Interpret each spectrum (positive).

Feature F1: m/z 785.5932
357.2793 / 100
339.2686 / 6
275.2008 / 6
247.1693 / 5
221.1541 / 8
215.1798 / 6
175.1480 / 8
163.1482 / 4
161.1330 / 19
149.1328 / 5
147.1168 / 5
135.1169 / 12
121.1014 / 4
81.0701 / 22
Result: Ion formula C48H81O8+; adduct and structure open. Class: Steroids and steroid derivatives. Observed at 7.3 min.
Fragment ions: m/z 81.0701 C6H9+; m/z 121.1014 C9H13+; m/z 135.1169 C10H15+; m/z 147.1168 C11H15+; m/z 149.1328 C11H17+; m/z 161.1330 C12H17+; m/z 163.1482 C12H19+; m/z 175.1480 C13H19+; m/z 215.1798 C16H23+; m/z 221.1541 C14H21O2+; m/z 247.1693 C16H23O2+; m/z 275.2008 C18H27O2+; m/z 339.2686 C24H35O+; m/z 357.2793 C24H37O2+
Ranked candidates for C24H40O4 [2M+H]+: 0.30 Hyodeoxycholic acid, CC(CCC(=O)O)C1CCC2C3CC(O)C4CC(O)CCC4(C)C3CCC12C; 0.12 ChenoDeoxyCholic acid, CC(CCC(=O)O)C1CCC2C3C(O)CC4CC(O)CCC4(C)C3CCC12C; 0.04 CC(CCC(=O)O)C1CCC2C3CCC4CC(O)CCC4(C)C3C(O)CC12C; 0.54 something else

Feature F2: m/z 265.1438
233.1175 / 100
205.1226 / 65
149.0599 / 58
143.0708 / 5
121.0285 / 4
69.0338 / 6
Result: Ion formula C15H21O4+; adduct and structure open. Class: Organooxygen compounds. Observed at 7.7 min.
Fragment ions: m/z 69.0338 C4H5O+ (C11H16O3 lost); m/z 121.0285 C7H5O2+ (C8H16O2 lost); m/z 143.0708 C7H11O3+ (C8H10O lost); m/z 149.0599 C9H9O2+ (C6H12O2 lost); m/z 205.1226 C13H17O2+ (C2H4O2 lost); m/z 233.1175 C14H17O3+ (CH4O lost)

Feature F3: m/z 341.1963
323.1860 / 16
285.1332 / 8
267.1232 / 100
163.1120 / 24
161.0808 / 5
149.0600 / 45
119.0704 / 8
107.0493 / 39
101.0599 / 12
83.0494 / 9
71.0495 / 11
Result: Ion formula C18H29O6+; adduct and structure open. Class: Benzene and substituted derivatives. Observed at 7.5 min.
Fragment ions: m/z 71.0495 C4H7O+; m/z 83.0494 C5H7O+; m/z 101.0599 C5H9O2+; m/z 107.0493 C7H7O+; m/z 119.0704 C5H11O3+; m/z 149.0600 C9H9O2+ (C9H20O4 lost); m/z 161.0808 C7H13O4+ (C11H16O2 lost); m/z 163.1120 C11H15O+ (C7H14O5 lost); m/z 267.1232 C14H19O5+ (C4H10O lost); m/z 285.1332 C14H21O6+ (C4H8 lost); m/z 323.1860 C18H27O5+ (H2O lost)

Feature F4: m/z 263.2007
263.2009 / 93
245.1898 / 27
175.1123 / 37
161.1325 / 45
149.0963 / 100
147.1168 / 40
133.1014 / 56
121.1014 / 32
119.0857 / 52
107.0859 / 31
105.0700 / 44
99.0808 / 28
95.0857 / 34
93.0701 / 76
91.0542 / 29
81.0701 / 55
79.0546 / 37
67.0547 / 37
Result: Ion formula C17H27O2+; adduct and structure open. Observed at 8.4 min.
Fragment ions: m/z 67.0547 C5H7+ (C12H20O2 lost); m/z 79.0546 C6H7+ (C11H20O2 lost); m/z 81.0701 C6H9+ (C11H18O2 lost); m/z 91.0542 C7H7+ (C10H20O2 lost); m/z 93.0701 C7H9+ (C10H18O2 lost); m/z 95.0857 C7H11+ (C10H16O2 lost); m/z 99.0808 C6H11O+ (C11H16O lost); m/z 105.0700 C8H9+ (C9H18O2 lost); m/z 107.0859 C8H11+ (C9H16O2 lost); m/z 119.0857 C9H11+ (C8H16O2 lost); m/z 121.1014 C9H13+ (C8H14O2 lost); m/z 133.1014 C10H13+ (C7H14O2 lost); m/z 147.1168 C11H15+ (C6H12O2 lost); m/z 149.0963 C10H13O+ (C7H14O lost); m/z 161.1325 C12H17+ (C5H10O2 lost); m/z 175.1123 C12H15O+ (C5H12O lost); m/z 245.1898 C17H25O+ (H2O lost); m/z 263.2009 C17H27O2+ (precursor)

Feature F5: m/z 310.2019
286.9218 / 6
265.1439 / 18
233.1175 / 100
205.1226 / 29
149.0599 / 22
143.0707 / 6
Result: Ion formula C17H28NO4+; adduct and structure open. Observed at 7.7 min.
Fragment ions: m/z 143.0707 C7H11O3+ (C10H17NO lost); m/z 149.0599 C9H9O2+ (C8H19NO2 lost); m/z 205.1226 C13H17O2+ (C4H11NO2 lost); m/z 233.1175 C14H17O3+ (C3H11NO lost); m/z 265.1439 C15H21O4+ (C2H7N lost)

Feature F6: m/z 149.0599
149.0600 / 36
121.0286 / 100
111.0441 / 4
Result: Ion formula C9H9O2+; adduct and structure open. May be an in-source fragment. Observed at 7.6 min.
Fragment ions: m/z 111.0441 C6H7O2+ (C3H2 lost); m/z 121.0286 C7H5O2+ (C2H4 lost); m/z 149.0600 C9H9O2+ (precursor)

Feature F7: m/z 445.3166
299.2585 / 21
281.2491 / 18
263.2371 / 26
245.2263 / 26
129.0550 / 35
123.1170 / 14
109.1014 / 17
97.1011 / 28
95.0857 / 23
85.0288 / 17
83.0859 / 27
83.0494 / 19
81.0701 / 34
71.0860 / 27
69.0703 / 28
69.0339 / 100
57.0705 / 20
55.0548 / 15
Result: Ion formula C24H45O7+; adduct and structure open. Observed at 8.6 min.
Fragment ions: m/z 55.0548 C4H7+; m/z 57.0705 C4H9+; m/z 69.0339 C4H5O+; m/z 69.0703 C5H9+; m/z 71.0860 C5H11+; m/z 81.0701 C6H9+; m/z 83.0494 C5H7O+; m/z 83.0859 C6H11+; m/z 85.0288 C4H5O2+; m/z 95.0857 C7H11+; m/z 97.1011 C7H13+; m/z 109.1014 C8H13+; m/z 123.1170 C9H15+; m/z 129.0550 C6H9O3+; m/z 263.2371 C18H31O+ (C6H14O6 lost); m/z 299.2585 C18H35O3+ (C6H10O4 lost)

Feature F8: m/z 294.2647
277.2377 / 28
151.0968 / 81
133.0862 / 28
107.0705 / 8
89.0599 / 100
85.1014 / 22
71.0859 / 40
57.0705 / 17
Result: C15H36NO4+; most likely C15H32O4 as [M+NH4]+. No structure assigned. Class: Organooxygen compounds. Observed at 8.1 min.
Fragment ions: m/z 57.0705 C4H9+; m/z 71.0859 C5H11+; m/z 85.1014 C6H13+; m/z 107.0705 C4H11O3+ (C11H25NO lost); m/z 151.0968 C6H15O4+ (C9H21N lost); m/z 277.2377 C15H33O4+ (NH3 lost)
Ranked candidates for C15H32O4 [M+NH4]+: 0.45 2-[2-(2-nonoxyethoxy)ethoxy]ethanol, CCCCCCCCCOCCOCCOCCO; 0.04 2-[2-[2-(7-methyloctoxy)ethoxy]ethoxy]ethanol, CC(C)CCCCCCOCCOCCOCCO; 0.51 something else

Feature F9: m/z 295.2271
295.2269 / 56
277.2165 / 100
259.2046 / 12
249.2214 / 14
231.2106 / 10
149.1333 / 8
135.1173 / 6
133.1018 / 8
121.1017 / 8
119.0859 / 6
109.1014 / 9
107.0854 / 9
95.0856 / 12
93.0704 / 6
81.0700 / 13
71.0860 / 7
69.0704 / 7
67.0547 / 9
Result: C18H31O3+; most likely C18H30O3 as [M+H]+. No structure assigned. Observed at 8.6 min.
Fragment ions: m/z 67.0547 C5H7+; m/z 69.0704 C5H9+; m/z 71.0860 C5H11+; m/z 81.0700 C6H9+; m/z 93.0704 C7H9+; m/z 95.0856 C7H11+; m/z 107.0854 C8H11+ (C10H20O3 lost); m/z 109.1014 C8H13+ (C10H18O3 lost); m/z 119.0859 C9H11+ (C9H20O3 lost); m/z 121.1017 C9H13+ (C9H18O3 lost); m/z 133.1018 C10H13+ (C8H18O3 lost); m/z 135.1173 C10H15+ (C8H16O3 lost); m/z 149.1333 C11H17+ (C7H14O3 lost); m/z 231.2106 C17H27+ (CH2O2 + H2O lost); m/z 249.2214 C17H29O+ (CH2O2 lost); m/z 277.2165 C18H29O2+ (H2O lost); m/z 295.2269 C18H31O3+ (precursor)
Ranked candidates for C18H30O3 [M+H]+: 0.08 13-(3-oxocyclopenten-1-yl)tridecanoic acid, O=C(O)CCCCCCCCCCCCC1=CC(=O)CC1; 0.04 CCCCCC1=C(CCCCCCCC(=O)O)CCC1=O (in silico); 0.04 8-((1R,5S)-2-oxo-5-pentylcyclopent-3-en-1-yl)octanoic acid, CCCCCC1C=CC(=O)C1CCCCCCCC(=O)O; 0.84 something else

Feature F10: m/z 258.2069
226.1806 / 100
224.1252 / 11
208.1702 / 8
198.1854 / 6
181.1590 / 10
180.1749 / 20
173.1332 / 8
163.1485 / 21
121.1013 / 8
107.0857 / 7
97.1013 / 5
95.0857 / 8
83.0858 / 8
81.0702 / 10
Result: C14H28NO3+; most likely C14H27NO3 as [M+H]+. No structure assigned. Observed at 7.1 min.
Fragment ions: m/z 81.0702 C6H9+ (C8H19NO3 lost); m/z 83.0858 C6H11+ (C8H17NO3 lost); m/z 95.0857 C7H11+ (C7H17NO3 lost); m/z 97.1013 C7H13+ (C7H15NO3 lost); m/z 107.0857 C8H11+ (C6H17NO3 lost); m/z 121.1013 C9H13+ (C5H15NO3 lost); m/z 163.1485 C12H19+ (C2H9NO3 lost); m/z 173.1332 C13H17+ (CH11NO3 lost); m/z 180.1749 C12H22N+ (C2H6O3 lost); m/z 181.1590 C12H21O+ (C2H7NO2 lost); m/z 198.1854 C12H24NO+ (C2H4O2 lost); m/z 208.1702 C13H22NO+ (CH6O2 lost); m/z 226.1806 C13H24NO2+ (CH4O lost)
Ranked candidates for C14H27NO3 [M+H]+: 0.09 COC(=O)CCCCCCCCCCCC(N)=O (in silico); 0.03 14-amino-14-oxotetradecanoic acid, NC(=O)CCCCCCCCCCCCC(=O)O (in silico); 0.88 something else

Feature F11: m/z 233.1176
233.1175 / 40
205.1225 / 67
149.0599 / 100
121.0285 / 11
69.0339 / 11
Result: Ion formula C14H17O3+; adduct and structure open. Observed at 7.7 min.
Fragment ions: m/z 69.0339 C4H5O+ (C10H12O2 lost); m/z 121.0285 C7H5O2+ (C7H12O lost); m/z 149.0599 C9H9O2+ (C5H8O lost); m/z 205.1225 C13H17O2+ (CO lost); m/z 233.1175 C14H17O3+ (precursor)

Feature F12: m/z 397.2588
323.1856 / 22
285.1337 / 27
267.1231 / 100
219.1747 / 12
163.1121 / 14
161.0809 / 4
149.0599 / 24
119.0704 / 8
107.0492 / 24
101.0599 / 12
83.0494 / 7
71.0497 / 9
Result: Ion formula C22H37O6+; adduct and structure open. Class: Fatty Acyls. Observed at 7.5 min.
Fragment ions: m/z 71.0497 C4H7O+; m/z 83.0494 C5H7O+; m/z 101.0599 C5H9O2+; m/z 107.0492 C7H7O+; m/z 119.0704 C5H11O3+; m/z 149.0599 C9H9O2+; m/z 161.0809 C7H13O4+; m/z 163.1121 C11H15O+; m/z 219.1747 C15H23O+ (C7H14O5 lost); m/z 267.1231 C14H19O5+ (C8H18O lost); m/z 285.1337 C14H21O6+ (C8H16 lost); m/z 323.1856 C18H27O5+ (C4H10O lost)

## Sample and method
Organism or sample type: Mus musculus
Instrument: Q Exactive
Study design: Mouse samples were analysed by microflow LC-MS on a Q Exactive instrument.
Preparation in this study: Microflow LC on a Q Exactive.
Method: microflow LC, Q Exactive
Data set: 07192021 samples QE data
MassIVE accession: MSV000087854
